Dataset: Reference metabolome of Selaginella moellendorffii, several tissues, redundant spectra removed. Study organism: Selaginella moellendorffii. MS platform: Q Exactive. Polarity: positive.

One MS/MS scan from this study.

MsmsSpectrum(title=1, precursor_mz=388.1354, energy=27.5, z="1+", mz=np.array([84.056,112.051,126.066,138.066,140.045,182.056,254.113,280.129,296.124,306.109,308.125,312.119,322.104,324.119,334.104,352.114,370.124,388.135]), y=np.array([92,54,97,83,46,64,216,42,228,136,99,60,46,133,74,109,244,1000]), ann=["C3H6N3+","C4H6N3O+","C5H8N3O+","C6H8N3O+","C5H6N3O2+","C7H8N3O3+","C11H16N3O4+ loss of C4H6O5","C13H18N3O4+ loss of C2H4O5","C13H18N3O5+ loss of C2H4O4","C14H16N3O5+ loss of CH6O4","C14H18N3O5+ loss of CH4O4","C13H18N3O6+ loss of C2H4O3","C14H16N3O6+ loss of CH6O3","C14H18N3O6+ loss of CH2O2 + H2O","C15H16N3O6+ loss of 3 H2O","C15H18N3O7+ loss of 2 H2O","C15H20N3O8+ loss of H2O","C15H22N3O9+ precursor"])
Interpretation: Tentative composition C15H22N3O9+.
